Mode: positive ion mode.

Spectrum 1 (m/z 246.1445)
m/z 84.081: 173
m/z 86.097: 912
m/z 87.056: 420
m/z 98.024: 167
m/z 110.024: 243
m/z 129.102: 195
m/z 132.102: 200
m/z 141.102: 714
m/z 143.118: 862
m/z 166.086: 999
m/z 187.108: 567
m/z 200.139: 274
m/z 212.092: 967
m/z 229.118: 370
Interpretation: Fragment formulas: 166.086 C9H12NO2+, 143.118 C7H15N2O+, 86.097 C5H12N+. Likely formula C10H19N3O4 ([M+H]+, ion C10H20N3O4+). Class: Carboxylic acids and derivatives. Estimated probability 0.97. RT 77 s.

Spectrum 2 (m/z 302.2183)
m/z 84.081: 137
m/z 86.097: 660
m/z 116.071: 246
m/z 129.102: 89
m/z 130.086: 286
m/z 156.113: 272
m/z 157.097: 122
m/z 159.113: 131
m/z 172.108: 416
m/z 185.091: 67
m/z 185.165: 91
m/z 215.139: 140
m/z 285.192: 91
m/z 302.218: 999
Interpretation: Fragments: 215.139 C10H19N2O3+, 172.108 C7H14N3O2+, 156.113 C7H14N3O+, 130.086 C6H12NO2+, 116.071 C5H10NO2+, 86.097 C5H12N+. Likely formula C13H27N5O3 ([M+H]+, ion C13H28N5O3+). Class: Carboxylic acids and derivatives. Estimated probability 0.87. RT 75 s.

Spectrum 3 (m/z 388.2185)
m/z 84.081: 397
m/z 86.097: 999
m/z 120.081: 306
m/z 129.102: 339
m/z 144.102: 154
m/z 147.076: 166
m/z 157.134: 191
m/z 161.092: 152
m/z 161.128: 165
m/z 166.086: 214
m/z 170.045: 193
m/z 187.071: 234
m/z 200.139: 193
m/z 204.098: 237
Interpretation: Likely formula C16H29N5O6 ([M+H]+, ion C16H30N5O6+). Estimated probability 0.94. RT 72 s.

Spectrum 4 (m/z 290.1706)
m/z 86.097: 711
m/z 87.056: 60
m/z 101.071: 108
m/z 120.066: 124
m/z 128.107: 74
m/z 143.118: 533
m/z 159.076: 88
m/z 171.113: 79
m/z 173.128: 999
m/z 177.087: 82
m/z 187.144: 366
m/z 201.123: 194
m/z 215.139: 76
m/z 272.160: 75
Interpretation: Assigned ions: 201.123 C9H17N2O3+, 187.144 C9H19N2O2+, 173.128 C8H17N2O2+, 143.118 C7H15N2O+, 120.066 C4H10NO3+, 86.097 C5H12N+. Likely formula C12H23N3O5 ([M+H]+, ion C12H24N3O5+). Estimated probability 1.00. RT 77 s.

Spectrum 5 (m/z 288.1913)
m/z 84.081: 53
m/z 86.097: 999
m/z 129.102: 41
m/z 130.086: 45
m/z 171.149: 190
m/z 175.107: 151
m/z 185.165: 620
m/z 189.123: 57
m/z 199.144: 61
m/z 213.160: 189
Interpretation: Fragments: 185.165 C10H21N2O+, 171.149 C9H19N2O+, 86.097 C5H12N+. Likely formula C13H25N3O4 ([M+H]+, ion C13H26N3O4+). Class: Polypeptides. Estimated probability 0.99. RT 78 s.

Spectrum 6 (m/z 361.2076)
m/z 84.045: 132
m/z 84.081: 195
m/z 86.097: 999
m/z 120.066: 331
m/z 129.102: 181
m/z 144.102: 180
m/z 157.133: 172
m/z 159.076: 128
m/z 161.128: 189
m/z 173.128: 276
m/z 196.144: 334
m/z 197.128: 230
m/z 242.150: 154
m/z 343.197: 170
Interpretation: Likely formula C15H28N4O6 ([M+H]+, ion C15H29N4O6+). Estimated probability 0.99. RT 78 s.

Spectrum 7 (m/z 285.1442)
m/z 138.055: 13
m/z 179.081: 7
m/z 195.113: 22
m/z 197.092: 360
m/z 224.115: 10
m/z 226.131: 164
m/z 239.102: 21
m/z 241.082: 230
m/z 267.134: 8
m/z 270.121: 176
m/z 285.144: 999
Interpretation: The precursor loses C4H8O2 (C4H8O2) to 197.092. Level 2: Palythene | C13H20N2O5 | [M+H]+ | CC=CNC1=C(OC)C(=NCC(=O)O)CC(O)(CO)C1 The spectrum does not separate it from CCC=NC1=C(OC)C(=NCC(=O)O)CC(O)(CO)C1. Belongs to Carboxylic acids and derivatives. RT 77 s.

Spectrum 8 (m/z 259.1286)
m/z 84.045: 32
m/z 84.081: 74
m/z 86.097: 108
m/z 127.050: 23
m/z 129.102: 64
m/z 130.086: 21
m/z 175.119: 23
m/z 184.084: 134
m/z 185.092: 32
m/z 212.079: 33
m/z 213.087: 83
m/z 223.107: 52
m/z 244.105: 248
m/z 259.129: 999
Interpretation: Main product ions: 213.087 C9H13N2O4+, 86.097 C5H12N+, 84.081 C5H10N+. The ion is C11H19N2O5+. Class: Carboxylic acids and derivatives. Estimated probability 0.99. RT 74 s.

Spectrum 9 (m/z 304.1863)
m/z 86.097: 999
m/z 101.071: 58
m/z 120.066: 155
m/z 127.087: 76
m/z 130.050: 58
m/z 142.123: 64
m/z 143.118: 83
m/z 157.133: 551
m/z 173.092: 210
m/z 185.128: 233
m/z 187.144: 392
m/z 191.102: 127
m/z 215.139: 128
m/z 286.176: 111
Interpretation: Fragment formulas: 187.144 C9H19N2O2+, 185.128 C9H17N2O2+, 157.133 C8H17N2O+, 86.097 C5H12N+. Likely formula C13H25N3O5 ([M+H]+, ion C13H26N3O5+). Class: Polypeptides. Estimated probability 0.99. RT 76 s.
Chance of each structure for C13H25N3O5 [M+H]+: Leu-Ala-Thr, CC(C)CC(N)C(=O)NC(C)C(=O)NC(C(=O)O)C(C)O, p=11%; something else, p=89%

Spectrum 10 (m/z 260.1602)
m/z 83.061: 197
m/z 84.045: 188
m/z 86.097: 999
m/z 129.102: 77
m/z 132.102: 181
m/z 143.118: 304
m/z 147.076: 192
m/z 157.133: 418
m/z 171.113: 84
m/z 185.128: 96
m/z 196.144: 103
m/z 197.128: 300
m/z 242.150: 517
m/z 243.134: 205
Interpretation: Peaks explained: 242.150 C11H20N3O3+, 86.097 C5H12N+. Likely formula C11H21N3O4 ([M+H]+, ion C11H22N3O4+). Class: Carboxylic acids and derivatives. Estimated probability 1.00. RT 74 s.

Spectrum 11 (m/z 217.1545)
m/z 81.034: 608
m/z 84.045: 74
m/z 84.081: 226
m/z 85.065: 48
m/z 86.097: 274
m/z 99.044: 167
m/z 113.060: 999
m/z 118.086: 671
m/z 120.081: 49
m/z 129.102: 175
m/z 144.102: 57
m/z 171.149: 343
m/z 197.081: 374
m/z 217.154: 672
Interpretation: Peaks explained: 171.149 C9H19N2O+, 118.086 C5H12NO2+, 113.060 C6H9O2+, 86.097 C5H12N+, 84.081 C5H10N+, 81.034 C5H5O+. Likely formula C10H20N2O3 ([M+H]+, ion C10H21N2O3+). Class: Carboxylic acids and derivatives. Estimated probability 0.97. RT 73 s.

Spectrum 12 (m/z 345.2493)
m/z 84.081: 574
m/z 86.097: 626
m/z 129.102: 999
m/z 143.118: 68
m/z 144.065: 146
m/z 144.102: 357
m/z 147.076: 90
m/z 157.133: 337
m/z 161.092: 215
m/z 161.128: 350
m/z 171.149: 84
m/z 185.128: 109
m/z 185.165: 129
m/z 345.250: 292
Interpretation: Fragments: 129.102 C6H13N2O+, 86.097 C5H12N+, 84.081 C5H10N+. Likely formula C16H32N4O4 ([M+H]+, ion C16H33N4O4+). Estimated probability 0.92. RT 76 s.

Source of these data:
Source given for the study: environmental samples
Acquired on: Q Exactive
Material: seawater dissolved organic matter
Method: IODA acquisition, positive mode
Project: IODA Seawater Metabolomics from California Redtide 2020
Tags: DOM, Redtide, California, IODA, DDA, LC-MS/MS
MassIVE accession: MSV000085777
